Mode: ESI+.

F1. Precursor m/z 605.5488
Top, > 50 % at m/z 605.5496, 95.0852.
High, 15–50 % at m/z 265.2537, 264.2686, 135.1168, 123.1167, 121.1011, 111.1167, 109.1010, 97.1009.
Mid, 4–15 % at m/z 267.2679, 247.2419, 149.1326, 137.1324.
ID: Ion C39H73O4+, likely [M+H-H2O]+ of C39H74O5; structure open. Class: Glycerolipids. RT 1458 s.
Assigned peaks: m/z 605.5496 precursor; m/z 267.2679 C18H35O+; m/z 247.2419 C18H31+; m/z 149.1326 C11H17+; m/z 137.1324 C10H17+; m/z 135.1168 C10H15+; m/z 123.1167 C9H15+; m/z 121.1011 C9H13+; m/z 111.1167 C8H15+; m/z 109.1010 C8H13+; m/z 97.1009 C7H13+; m/z 95.0852 C7H11+

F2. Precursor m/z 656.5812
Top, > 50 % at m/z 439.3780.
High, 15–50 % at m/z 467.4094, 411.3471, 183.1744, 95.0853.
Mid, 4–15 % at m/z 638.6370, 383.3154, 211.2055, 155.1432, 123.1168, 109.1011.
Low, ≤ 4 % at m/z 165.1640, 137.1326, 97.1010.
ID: Lipid: TG 36:0 (C39H74O6, [M+NH4]+). RT 1463 s.
Assigned peaks: m/z 467.4094 C29H55O4+; m/z 439.3780 C27H51O4+; m/z 411.3471 C25H47O4+; m/z 383.3154 C23H43O4+; m/z 211.2055 C14H27O+; m/z 183.1744 C12H23O+; m/z 155.1432 C10H19O+; m/z 123.1168 C9H15+; m/z 109.1011 C8H13+; m/z 95.0853 C7H11+

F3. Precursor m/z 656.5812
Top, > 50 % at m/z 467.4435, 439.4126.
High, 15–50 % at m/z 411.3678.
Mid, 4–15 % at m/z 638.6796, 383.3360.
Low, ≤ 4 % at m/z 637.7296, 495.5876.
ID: Tentative composition C39H78NO6+. RT 1463 s.
Assigned peaks: m/z 467.4435 C30H59O3+; m/z 439.4126 C28H55O3+

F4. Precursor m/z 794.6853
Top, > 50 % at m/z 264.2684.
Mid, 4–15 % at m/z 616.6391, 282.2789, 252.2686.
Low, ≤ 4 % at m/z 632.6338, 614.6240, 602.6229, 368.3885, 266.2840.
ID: Ion C48H92NO7+, likely [M+H-H2O]+ of C48H93NO8; structure open. Class: Sphingolipids. RT 1465 s.
Assigned peaks: m/z 616.6391 C42H82NO+; m/z 282.2789 C18H36NO+; m/z 264.2684 C18H34N+; m/z 252.2686 C17H34N+

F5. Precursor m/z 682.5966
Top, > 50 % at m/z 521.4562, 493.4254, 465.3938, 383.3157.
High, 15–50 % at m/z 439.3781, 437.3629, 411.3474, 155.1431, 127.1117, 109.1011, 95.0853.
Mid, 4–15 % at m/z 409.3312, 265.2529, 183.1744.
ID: Level 3: TG 38:1 | C41H76O6 | [M+NH4]+. RT 1469 s.
Assigned peaks: m/z 521.4562 C33H61O4+; m/z 493.4254 C31H57O4+; m/z 465.3938 C29H53O4+; m/z 439.3781 C27H51O4+; m/z 437.3629 C27H49O4+; m/z 411.3474 C25H47O4+; m/z 409.3312 C25H45O4+; m/z 383.3157 C23H43O4+; m/z 265.2529 C18H33O+; m/z 183.1744 C12H23O+; m/z 155.1431 C10H19O+; m/z 127.1117 C8H15O+; m/z 109.1011 C8H13+; m/z 95.0853 C7H11+

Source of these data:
Source: Homo sapiens
Acquired on: LTQ Velos ETD
Material: blood plasma
Clinical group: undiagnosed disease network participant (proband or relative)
Method: LC-MS/MS lipidomics positive mode
Study: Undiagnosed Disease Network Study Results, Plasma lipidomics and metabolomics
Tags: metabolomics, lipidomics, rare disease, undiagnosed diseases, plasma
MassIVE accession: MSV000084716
